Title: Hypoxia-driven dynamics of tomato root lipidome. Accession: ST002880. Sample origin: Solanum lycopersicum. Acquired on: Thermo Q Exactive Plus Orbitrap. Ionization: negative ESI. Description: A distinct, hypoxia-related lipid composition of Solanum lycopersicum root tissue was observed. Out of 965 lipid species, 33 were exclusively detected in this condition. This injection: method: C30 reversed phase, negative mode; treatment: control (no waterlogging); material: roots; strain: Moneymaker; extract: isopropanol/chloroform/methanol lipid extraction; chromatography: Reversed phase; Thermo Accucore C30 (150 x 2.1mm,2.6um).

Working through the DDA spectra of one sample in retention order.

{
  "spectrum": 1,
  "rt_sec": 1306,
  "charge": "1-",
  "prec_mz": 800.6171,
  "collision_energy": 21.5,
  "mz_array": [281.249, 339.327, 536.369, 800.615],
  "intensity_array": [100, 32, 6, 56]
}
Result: C45H87NO8P-; most likely C45H88NO8P as [M-H]-. No structure assigned. Likely class: Glycerophospholipids.
Peak formulas, by exact mass: 800.615 precursor; 339.327 C22H43O2-; 281.249 C18H33O2-

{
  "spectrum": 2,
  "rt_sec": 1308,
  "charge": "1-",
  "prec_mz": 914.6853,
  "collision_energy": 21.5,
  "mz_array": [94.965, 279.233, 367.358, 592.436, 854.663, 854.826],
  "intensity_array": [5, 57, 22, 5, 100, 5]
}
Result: Level 3: PC 18:2_24:0 | C50H96NO8P | [M+HCOO]-. Chain lengths come from the fragments; sn-positions and double-bond positions are open.
Peak formulas, by exact mass: 854.663 C49H93NO8P- loss of C2H4O2; 592.436 C31H63NO7P-; 367.358 C24H47O2-; 279.233 C18H31O2-

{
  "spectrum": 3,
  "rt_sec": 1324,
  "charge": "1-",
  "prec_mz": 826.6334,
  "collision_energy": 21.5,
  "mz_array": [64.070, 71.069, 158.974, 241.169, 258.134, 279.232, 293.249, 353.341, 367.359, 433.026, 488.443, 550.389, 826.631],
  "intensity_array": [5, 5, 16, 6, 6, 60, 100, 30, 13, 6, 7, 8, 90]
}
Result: Lipid PE 42:2 (C47H90NO8P, [M-H]-); chains and positions are not fixed.
Peak formulas, by exact mass: 826.631 precursor; 367.359 C24H47O2-; 353.341 C23H45O2-; 293.249 C19H33O2-; 279.232 C18H31O2-; 258.134 C12H20NO5-

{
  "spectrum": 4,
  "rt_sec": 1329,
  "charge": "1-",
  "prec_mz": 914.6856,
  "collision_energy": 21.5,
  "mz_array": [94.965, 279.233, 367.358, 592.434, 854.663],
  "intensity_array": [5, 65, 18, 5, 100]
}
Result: [M+HCOO]- of PC 18:2_24:0, C50H96NO8P (rule-based lipid annotation).
Peak formulas, by exact mass: 854.663 C49H93NO8P- loss of C2H4O2; 592.434 C31H63NO7P-; 367.358 C24H47O2-; 279.233 C18H31O2-

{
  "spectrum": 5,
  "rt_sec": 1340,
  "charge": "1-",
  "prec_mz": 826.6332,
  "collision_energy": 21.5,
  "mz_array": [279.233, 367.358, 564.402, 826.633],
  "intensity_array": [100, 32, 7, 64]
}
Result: C47H89NO8P-; most likely C47H90NO8P as [M-H]-. No structure assigned. Likely class: Glycerophospholipids.
Peak formulas, by exact mass: 826.633 precursor; 564.402 C29H59NO7P-; 367.358 C24H47O2-; 279.233 C18H31O2-

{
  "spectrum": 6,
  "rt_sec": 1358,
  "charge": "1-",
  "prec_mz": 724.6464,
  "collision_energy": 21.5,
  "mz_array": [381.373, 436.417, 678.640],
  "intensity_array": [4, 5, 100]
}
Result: The ion is C44H86NO6-. Likely class: Sphingolipids.
Peak formulas, by exact mass: 678.640 C43H84NO4- loss of CH2O2; 436.417 C28H54NO2-; 381.373 C25H49O2-

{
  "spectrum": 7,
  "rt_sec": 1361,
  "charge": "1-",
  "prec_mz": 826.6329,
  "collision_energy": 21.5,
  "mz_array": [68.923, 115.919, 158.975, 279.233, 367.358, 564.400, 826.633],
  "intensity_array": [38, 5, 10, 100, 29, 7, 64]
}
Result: The ion is C47H89NO8P-. Likely class: Glycerophospholipids.
Peak formulas, by exact mass: 826.633 precursor; 367.358 C24H47O2-; 279.233 C18H31O2-

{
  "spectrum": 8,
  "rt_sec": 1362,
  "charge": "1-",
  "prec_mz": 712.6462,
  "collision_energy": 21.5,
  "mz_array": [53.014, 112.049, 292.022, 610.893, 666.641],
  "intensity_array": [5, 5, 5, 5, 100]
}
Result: The ion is C43H86NO6-. Likely class: Sphingolipids.
Peak formulas, by exact mass: 666.641 C42H84NO4- loss of CH2O2

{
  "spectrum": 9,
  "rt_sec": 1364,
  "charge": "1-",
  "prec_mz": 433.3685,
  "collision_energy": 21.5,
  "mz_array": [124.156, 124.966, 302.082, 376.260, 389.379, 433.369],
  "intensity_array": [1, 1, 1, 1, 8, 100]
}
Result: The ion is C28H49O3-.
Peak formulas, by exact mass: 433.369 precursor; 389.379 C27H49O- loss of CO2

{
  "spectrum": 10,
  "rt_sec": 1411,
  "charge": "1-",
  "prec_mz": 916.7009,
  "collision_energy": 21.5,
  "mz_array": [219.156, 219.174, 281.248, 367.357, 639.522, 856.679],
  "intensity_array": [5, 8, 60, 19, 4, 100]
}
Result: PC 18:1_24:0, C50H98NO8P, [M+HCOO]-; phosphatidylcholine by its class-specific fragments.
Peak formulas, by exact mass: 856.679 C49H95NO8P- loss of C2H4O2; 639.522 C38H71O7-; 367.357 C24H47O2-; 281.248 C18H33O2-

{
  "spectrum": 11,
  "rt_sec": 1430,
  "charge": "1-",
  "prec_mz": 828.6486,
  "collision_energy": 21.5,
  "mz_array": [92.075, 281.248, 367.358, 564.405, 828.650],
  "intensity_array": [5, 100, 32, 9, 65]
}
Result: C47H91NO8P-; most likely C47H92NO8P as [M-H]-. No structure assigned. Likely class: Glycerophospholipids.
Peak formulas, by exact mass: 828.650 precursor; 564.405 C29H59NO7P-; 367.358 C24H47O2-; 281.248 C18H33O2-

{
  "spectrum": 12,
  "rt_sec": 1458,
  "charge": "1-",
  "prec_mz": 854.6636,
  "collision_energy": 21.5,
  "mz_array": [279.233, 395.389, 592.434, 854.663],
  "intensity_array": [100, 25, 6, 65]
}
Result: C49H93NO8P-; most likely C49H94NO8P as [M-H]-. No structure assigned. Likely class: Glycerophospholipids.
Peak formulas, by exact mass: 854.663 precursor; 592.434 C31H63NO7P-; 395.389 C26H51O2-; 279.233 C18H31O2-

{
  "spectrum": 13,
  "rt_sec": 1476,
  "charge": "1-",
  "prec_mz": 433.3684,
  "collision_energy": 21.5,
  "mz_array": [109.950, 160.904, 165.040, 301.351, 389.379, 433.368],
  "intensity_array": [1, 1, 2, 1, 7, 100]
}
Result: The ion is C28H49O3-.
Peak formulas, by exact mass: 433.368 precursor; 389.379 C27H49O- loss of CO2

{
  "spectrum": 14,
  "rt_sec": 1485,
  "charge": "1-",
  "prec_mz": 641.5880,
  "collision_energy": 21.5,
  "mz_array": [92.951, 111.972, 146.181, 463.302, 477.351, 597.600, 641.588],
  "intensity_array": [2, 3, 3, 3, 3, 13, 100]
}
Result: Not annotated.

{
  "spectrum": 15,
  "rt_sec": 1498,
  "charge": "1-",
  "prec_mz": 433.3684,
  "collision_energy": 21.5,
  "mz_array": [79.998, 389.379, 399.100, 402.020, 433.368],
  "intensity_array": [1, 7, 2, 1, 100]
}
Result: The ion is C28H49O3-.
Peak formulas, by exact mass: 433.368 precursor; 389.379 C27H49O- loss of CO2

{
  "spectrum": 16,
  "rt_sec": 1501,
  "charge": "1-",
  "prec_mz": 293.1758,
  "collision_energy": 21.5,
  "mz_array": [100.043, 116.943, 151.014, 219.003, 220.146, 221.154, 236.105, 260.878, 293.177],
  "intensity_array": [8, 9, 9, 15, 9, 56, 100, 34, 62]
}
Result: C17H25O4-; most likely C17H26O4 as [M-H]-. No structure assigned.
Structure candidates for C17H26O4 [M-H]-, most likely first: CC(C)(C)C1=CC(O)(CCC(=O)O)C=C(C(C)(C)C)C1=O 0.36; CCOC(=O)C1=CC(O)(C(C)(C)C)C(=O)C(C(C)(C)C)=C1 0.04; (3,5-ditert-butyl-4-hydroxyphenyl) 3-hydroxypropanoate, CC(C)(C)c1cc(OC(=O)CCO)cc(C(C)(C)C)c1O 0.04; something else 0.56
Peak formulas, by exact mass: 293.177 precursor; 236.105 C13H16O4-•; 221.154 C14H21O2- loss of C3H4O2

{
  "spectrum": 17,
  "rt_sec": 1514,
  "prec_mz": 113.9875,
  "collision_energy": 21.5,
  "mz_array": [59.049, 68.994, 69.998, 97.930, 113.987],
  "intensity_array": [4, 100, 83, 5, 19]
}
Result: No confident match or formula.

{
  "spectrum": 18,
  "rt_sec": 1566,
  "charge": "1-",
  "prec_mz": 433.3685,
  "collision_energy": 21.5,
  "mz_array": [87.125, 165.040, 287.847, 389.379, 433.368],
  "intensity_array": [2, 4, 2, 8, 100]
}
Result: The ion is C28H49O3-.
Peak formulas, by exact mass: 433.368 precursor; 389.379 C27H49O- loss of CO2

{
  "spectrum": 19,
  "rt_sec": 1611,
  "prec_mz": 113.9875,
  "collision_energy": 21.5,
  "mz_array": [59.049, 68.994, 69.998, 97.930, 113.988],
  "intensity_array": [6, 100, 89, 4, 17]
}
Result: Not annotated.

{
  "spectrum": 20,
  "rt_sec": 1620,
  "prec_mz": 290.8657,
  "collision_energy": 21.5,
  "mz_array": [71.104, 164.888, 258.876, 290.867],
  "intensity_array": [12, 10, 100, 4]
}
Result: No annotation.

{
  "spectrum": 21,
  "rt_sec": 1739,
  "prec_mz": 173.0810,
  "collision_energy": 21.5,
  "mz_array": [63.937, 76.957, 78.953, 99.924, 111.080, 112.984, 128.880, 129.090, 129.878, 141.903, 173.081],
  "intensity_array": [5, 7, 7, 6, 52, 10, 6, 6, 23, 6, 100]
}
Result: Not annotated.

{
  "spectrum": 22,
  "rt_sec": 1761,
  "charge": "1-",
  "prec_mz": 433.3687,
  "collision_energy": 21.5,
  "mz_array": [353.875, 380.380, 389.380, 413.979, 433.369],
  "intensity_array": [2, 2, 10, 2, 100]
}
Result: The ion is C28H49O3-.
Peak formulas, by exact mass: 433.369 precursor; 389.380 C27H49O- loss of CO2

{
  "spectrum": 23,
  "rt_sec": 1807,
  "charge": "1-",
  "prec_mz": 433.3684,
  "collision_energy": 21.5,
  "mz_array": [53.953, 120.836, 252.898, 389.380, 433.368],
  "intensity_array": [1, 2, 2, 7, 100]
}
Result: The ion is C28H49O3-.
Peak formulas, by exact mass: 433.368 precursor; 389.380 C27H49O- loss of CO2

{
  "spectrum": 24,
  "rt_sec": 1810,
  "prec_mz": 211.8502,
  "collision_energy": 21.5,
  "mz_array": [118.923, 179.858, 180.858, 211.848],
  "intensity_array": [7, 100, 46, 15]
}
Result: Unassigned.

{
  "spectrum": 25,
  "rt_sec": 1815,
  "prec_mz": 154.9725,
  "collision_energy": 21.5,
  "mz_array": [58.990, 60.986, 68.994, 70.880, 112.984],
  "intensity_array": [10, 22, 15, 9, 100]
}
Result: No annotation.

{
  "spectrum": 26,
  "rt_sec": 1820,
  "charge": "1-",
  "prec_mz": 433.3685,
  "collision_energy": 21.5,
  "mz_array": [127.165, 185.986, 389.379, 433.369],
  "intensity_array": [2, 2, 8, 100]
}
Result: The ion is C28H49O3-.
Peak formulas, by exact mass: 433.369 precursor; 389.379 C27H49O- loss of CO2

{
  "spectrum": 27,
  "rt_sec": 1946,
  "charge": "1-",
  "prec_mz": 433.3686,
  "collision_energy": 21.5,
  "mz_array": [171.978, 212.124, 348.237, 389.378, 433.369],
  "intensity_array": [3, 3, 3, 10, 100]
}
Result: The ion is C28H49O3-.
Peak formulas, by exact mass: 433.369 precursor; 389.378 C27H49O- loss of CO2

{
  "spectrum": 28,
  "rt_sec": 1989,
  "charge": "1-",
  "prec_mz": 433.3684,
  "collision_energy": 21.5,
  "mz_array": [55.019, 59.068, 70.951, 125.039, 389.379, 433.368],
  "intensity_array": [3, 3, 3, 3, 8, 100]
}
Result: The ion is C28H49O3-.
Peak formulas, by exact mass: 433.368 precursor; 389.379 C27H49O- loss of CO2; 55.019 C3H3O-
